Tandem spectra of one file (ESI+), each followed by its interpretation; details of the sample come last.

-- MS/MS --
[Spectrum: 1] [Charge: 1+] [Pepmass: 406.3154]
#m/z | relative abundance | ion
146.0807 | 100 | C6H12NO3+
85.0279 | 19 | C4H5O2+
72.0440 | 15 | C3H6NO+
84.0439 | 11 | C4H6NO+
128.0701 | 5 | C6H10NO2+
60.0440 | 3 | 
102.0543 | 2 | 
100.0751 | 2 | 
Annotation: Ion formula probably C21H44NO6+. tR 8.0 min.

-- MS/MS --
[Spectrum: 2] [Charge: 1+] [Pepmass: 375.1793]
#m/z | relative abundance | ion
375.1777 | 100 | C21H27O6+ precursor
315.1583 | 14 | C19H23O4+ loss of C2H4O2
343.1533 | 12 | C20H23O5+ loss of CH4O
287.1973 | 10 | 
297.1474 | 9 | C19H21O3+ loss of C2H6O3
357.2049 | 8 | 
357.1707 | 8 | 
329.1738 | 7 | C20H25O4+ loss of CH2O2
269.1530 | 7 | C18H21O2+ loss of C3H6O4
255.1376 | 7 | C17H19O2+ loss of C4H8O4
283.1318 | 7 | C18H19O3+ loss of C3H8O3
315.1228 | 6 | 
301.1423 | 5 | C18H21O4+ loss of C3H6O2
325.1421 | 5 | C20H21O4+ loss of CH6O2
315.1942 | 5 | 
311.1635 | 4 | C20H23O3+ loss of CH2O2 + H2O
287.1635 | 4 | C18H23O3+ loss of C3H4O3
343.1902 | 4 | 
329.2091 | 4 | 
283.1682 | 4 | C19H23O2+ loss of C2H4O4
227.1416 | 4 | C16H19O+ loss of C5H8O5
255.1013 | 3 | C16H15O3+ loss of C5H12O3
273.1464 | 3 | C17H21O3+ loss of C4H6O3
241.1236 | 3 | 
279.1369 | 3 | C19H19O2+ loss of C2H8O4
269.1159 | 3 | C17H17O3+ loss of C4H10O3
251.1444 | 3 | 
313.2132 | 3 | 
Annotation: The ion is C21H27O6+. tR 7.9 min.

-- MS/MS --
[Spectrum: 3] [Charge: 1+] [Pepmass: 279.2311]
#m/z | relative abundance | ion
279.2311 | 100 | C18H31O2+ precursor
137.0957 | 39 | C9H13O+ loss of C9H18O
261.2205 | 17 | C18H29O+ loss of H2O
193.1581 | 12 | C13H21O+ loss of C5H10O
139.1113 | 11 | C9H15O+ loss of C9H16O
219.1736 | 9 | C15H23O+ loss of C3H8O
151.1112 | 9 | C10H15O+ loss of C8H16O
149.1320 | 8 | C11H17+ loss of C7H14O2
109.1007 | 8 | C8H13+ loss of C10H18O2
121.1009 | 7 | C9H13+ loss of C9H18O2
177.1270 | 6 | C12H17O+ loss of C6H14O
243.2099 | 6 | C18H27+ loss of 2 H2O
191.1423 | 5 | C13H19O+ loss of C5H12O
111.0800 | 5 | C7H11O+ loss of C11H20O
135.1165 | 5 | C10H15+ loss of C8H16O2
203.1790 | 5 | C15H23+ loss of C3H8O2
221.1894 | 5 | C15H25O+ loss of C3H6O
151.1476 | 5 | C11H19+ loss of C7H12O2
123.1164 | 4 | C9H15+ loss of C9H16O2
165.1267 | 4 | C11H17O+ loss of C7H14O
95.0851 | 4 | C7H11+ loss of C11H20O2
205.1576 | 3 | C14H21O+ loss of C4H10O
111.1166 | 3 | C8H15+ loss of C10H16O2
179.1423 | 3 | C12H19O+ loss of C6H12O
173.1315 | 3 | 
163.1113 | 3 | C11H15O+ loss of C7H16O
251.1417 | 2 | 
247.1666 | 2 | 
Annotation: The ion is C18H31O2+. tR 9.4 min.

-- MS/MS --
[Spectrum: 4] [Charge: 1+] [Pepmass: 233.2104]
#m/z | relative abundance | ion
89.0592 | 100 | 
107.0698 | 76 | C4H11O3+ loss of C9H18
71.0851 | 51 | C5H11+ loss of C8H18O3
85.1006 | 45 | C6H13+ loss of C7H16O3
57.0702 | 16 | C4H9+ loss of C9H20O3
187.1480 | 14 | 
215.1415 | 13 | 
173.0956 | 13 | 
159.1161 | 12 | 
187.1115 | 10 | 
173.1316 | 9 | 
205.1580 | 8 | 
205.1216 | 8 | 
191.1431 | 7 | 
145.1008 | 6 | 
218.1087 | 6 | 
159.0803 | 6 | 
214.0416 | 6 | 
215.1072 | 6 | 
190.0419 | 6 | 
177.0909 | 5 | 
221.0339 | 5 | 
189.1271 | 5 | 
119.0853 | 5 | 
222.0479 | 5 | 
209.0387 | 5 | 
191.1065 | 5 | 
133.1013 | 4 | 
Annotation: Ion C13H29O3+, likely [M+H]+ of C13H28O3; structure open. Class: Organooxygen compounds. tR 9.1 min.
Candidates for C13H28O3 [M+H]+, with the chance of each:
2-(2-nonoxyethoxy)ethanol, CCCCCCCCCOCCOCCO (33%)
2-[2-(7-methyloctoxy)ethoxy]ethanol, CC(C)CCCCCCOCCOCCO (3%)
not listed (64%)

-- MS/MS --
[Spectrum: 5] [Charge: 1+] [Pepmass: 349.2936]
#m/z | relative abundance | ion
89.0591 | 100 | 
133.0853 | 63 | 
85.1006 | 30 | C6H13+
195.1219 | 27 | C8H19O5+ loss of C11H22
71.0850 | 23 | C5H11+
107.0697 | 13 | C4H11O3+
57.0694 | 13 | C4H9+
151.0959 | 12 | C6H15O4+ loss of C13H26O
177.1114 | 9 | 
130.0856 | 4 | 
97.1006 | 4 | C7H13+
90.0624 | 4 | 
134.0887 | 3 | 
99.1162 | 3 | C7H15+
83.0850 | 2 | C6H11+
73.0643 | 2 | C4H9O+
196.1254 | 2 | 
Annotation: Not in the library, but it fragments like 3,6,9,12-Tetraoxatetracosan-1-ol (CCCCCCCCCCCCOCCOCCOCCOCCO) offset by -14.0157 = -CH2. Formula C19H40O5, [M+H]+. Most simply one CH2 fewer (demethylated form or lower homolog), position undetermined. The formula is firmer than the structure. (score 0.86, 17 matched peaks). tR 9.8 min.

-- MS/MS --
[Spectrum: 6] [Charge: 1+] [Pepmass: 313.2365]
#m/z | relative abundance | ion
109.1006 | 100 | C8H13+
253.1221 | 75 | 
253.1586 | 52 | 
231.2104 | 51 | C17H27+ loss of CH6O4
295.1677 | 51 | 
123.1163 | 41 | C9H15+ loss of C9H18O4
239.1067 | 31 | 
267.1736 | 31 | 
151.1476 | 31 | C11H19+ loss of C7H14O4
267.1369 | 30 | 
281.1168 | 29 | 
149.1318 | 28 | C11H17+ loss of C7H16O4
285.1492 | 28 | 
191.1789 | 28 | C14H23+ loss of C4H10O4
239.1427 | 28 | 
225.1265 | 26 | 
95.0849 | 25 | C7H11+
295.1320 | 24 | 
249.2207 | 23 | C17H29O+ loss of CH2O2 + H2O
143.1062 | 22 | C8H15O2+ loss of C10H18O2
281.1532 | 22 | 
285.1827 | 22 | 
137.1320 | 21 | C10H17+ loss of C8H16O4
211.1107 | 21 | 
171.1002 | 19 | C9H15O3+ loss of C9H18O
271.1332 | 19 | 
83.0850 | 19 | C6H11+
127.1115 | 19 | C8H15O+ loss of C10H18O3
Annotation: The ion is C18H33O4+. tR 8.7 min.

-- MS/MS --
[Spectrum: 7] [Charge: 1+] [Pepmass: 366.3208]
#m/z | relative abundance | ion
89.0592 | 100 | 
195.1220 | 94 | C8H19O5+ loss of C11H25N
133.0854 | 76 | 
73.0279 | 55 | C3H5O2+
321.2621 | 31 | C17H37O5+ loss of C2H7N
71.0851 | 30 | C5H11+
85.1007 | 23 | C6H13+
177.1113 | 19 | 
151.0958 | 15 | C6H15O4+
107.0697 | 15 | C4H11O3+
215.1996 | 7 | 
127.1476 | 6 | C9H19+
57.0701 | 6 | C4H9+
130.0860 | 4 | 
171.1741 | 4 | 
205.1068 | 4 | 
117.0541 | 3 | 
277.2374 | 2 | 
73.0644 | 2 | 
Annotation: Ion C19H44NO5+, likely [M+NH4]+ of C19H40O5; structure open. Class: Organooxygen compounds. tR 9.8 min.
Candidates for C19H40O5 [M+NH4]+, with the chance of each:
2-[2-[2-(2-undecoxyethoxy)ethoxy]ethoxy]ethanol, CCCCCCCCCCCOCCOCCOCCOCCO (22%)
not listed (78%)

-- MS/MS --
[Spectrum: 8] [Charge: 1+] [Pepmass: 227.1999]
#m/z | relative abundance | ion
151.1477 | 100 | C11H19+ loss of C3H8O2
191.1789 | 84 | C14H23+ loss of 2 H2O
149.1321 | 48 | C11H17+ loss of C3H10O2
109.1007 | 37 | C8H13+ loss of C6H14O2
95.0850 | 35 | C7H11+ loss of C7H16O2
135.1164 | 30 | 
121.1007 | 28 | C9H13+ loss of C5H14O2
123.1164 | 27 | C9H15+ loss of C5H12O2
69.0695 | 16 | C5H9+ loss of C9H18O2
199.1114 | 13 | 
107.0850 | 11 | C8H11+ loss of C6H16O2
227.2007 | 11 | C14H27O2+ precursor
83.0850 | 10 | C6H11+ loss of C8H16O2
85.0643 | 8 | C5H9O+ loss of C9H18O
81.0696 | 7 | C6H9+ loss of C8H18O2
111.1162 | 7 | C8H15+ loss of C6H12O2
127.1113 | 7 | C8H15O+ loss of C6H12O
139.1116 | 6 | C9H15O+ loss of C5H12O
99.0801 | 6 | C6H11O+ loss of C8H16O
97.1007 | 6 | C7H13+ loss of C7H14O2
153.1267 | 6 | C10H17O+ loss of C4H10O
165.1637 | 6 | C12H21+ loss of C2H6O2
125.0956 | 5 | C8H13O+ loss of C6H14O
171.1163 | 5 | 
185.0963 | 5 | 
167.1426 | 5 | C11H19O+ loss of C3H8O
199.1477 | 5 | 
185.1315 | 5 | 
Annotation: The ion is C14H27O2+. tR 8.7 min.

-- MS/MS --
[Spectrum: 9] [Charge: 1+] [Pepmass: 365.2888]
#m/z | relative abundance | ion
89.0592 | 100 | C4H9O2+
133.0854 | 73 | C6H13O3+
71.0850 | 21 | C5H11+
85.1006 | 17 | C6H13+
239.1478 | 12 | C10H23O6+ loss of C9H18
107.0696 | 10 | 
177.1118 | 8 | C8H17O4+ loss of C11H24O2
151.0963 | 7 | C6H15O4+
305.1473 | 5 | 
195.1226 | 5 | C8H19O5+ loss of C11H22O
57.0699 | 4 | C4H9+
333.2065 | 4 | 
73.0646 | 3 | C4H9O+
305.1775 | 3 | 
337.1790 | 3 | 
69.0698 | 3 | C5H9+
287.2015 | 3 | 
319.1672 | 2 | 
337.2159 | 2 | 
215.1061 | 2 | 
87.0435 | 2 | C4H7O2+
117.0902 | 2 | C6H13O2+
347.1623 | 2 | 
130.0857 | 2 | 
277.1582 | 2 | 
347.1989 | 2 | 
147.1159 | 2 | 
287.1642 | 2 | 
Annotation: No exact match. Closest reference: Laureth-5, CCCCCCCCCCCCOCCOCCOCCOCCOCCO ([M+H]+ 407.3367), shifted by -42.0470 (-C3H6). So [M+H]+ of C19H40O6. The formula is firmer than the structure. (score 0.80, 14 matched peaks). tR 9.1 min.

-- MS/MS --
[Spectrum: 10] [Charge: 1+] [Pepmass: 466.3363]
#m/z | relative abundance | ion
162.0754 | 100 | C6H12NO4+
151.0958 | 13 | C6H15O4+
144.0649 | 10 | 
89.0591 | 7 | C4H9O2+
72.0439 | 7 | 
126.0543 | 6 | 
96.0438 | 5 | 
133.0853 | 4 | C6H13O3+
305.2675 | 3 | 
84.0438 | 3 | 
Annotation: The ion is best explained as C23H48NO8+. tR 7.7 min.

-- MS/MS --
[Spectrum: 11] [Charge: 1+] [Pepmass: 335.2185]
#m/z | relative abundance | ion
335.2175 | 100 | C18H32NaO4+ precursor
247.2022 | 58 | C15H28NaO+ loss of C3H4O3
317.2073 | 57 | C18H30NaO3+ loss of H2O
273.2177 | 16 | C17H30NaO+ loss of CH2O3
289.2141 | 6 | 
111.0046 | 3 | C3H4NaO3+
303.1589 | 3 | 
317.1759 | 3 | 
275.1622 | 3 | 
257.1517 | 3 | 
243.1384 | 2 | 
285.1471 | 2 | 
247.1706 | 2 | 
289.1803 | 2 | 
307.1677 | 1 | 
307.1327 | 1 | 
317.1516 | 1 | 
261.1483 | 1 | 
293.1531 | 1 | 
215.1429 | 1 | 
Annotation: Ion C18H32NaO4+, likely [M+Na]+ of C18H32O4; structure open. tR 8.6 min.

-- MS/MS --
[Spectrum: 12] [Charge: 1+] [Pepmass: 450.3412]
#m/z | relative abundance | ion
146.0806 | 100 | C6H12NO3+
85.0278 | 16 | C4H5O2+
84.0438 | 11 | C4H6NO+
72.0439 | 7 | C3H6NO+
147.0841 | 6 | 
128.0700 | 5 | C6H10NO2+
151.0959 | 5 | C6H15O4+
60.0440 | 3 | 
89.0591 | 2 | 
Annotation: The ion is C23H48NO7+. Class: Organooxygen compounds. tR 8.2 min.

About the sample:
Source given for the study: environmental samples
Acquired on: Q Exactive
Study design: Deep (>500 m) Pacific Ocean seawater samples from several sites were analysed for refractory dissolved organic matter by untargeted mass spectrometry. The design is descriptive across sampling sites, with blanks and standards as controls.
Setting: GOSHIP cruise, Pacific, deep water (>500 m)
Material: deep seawater dissolved organic matter
Dataset: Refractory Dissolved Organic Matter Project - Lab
Tags: dissolved organic matter
Repository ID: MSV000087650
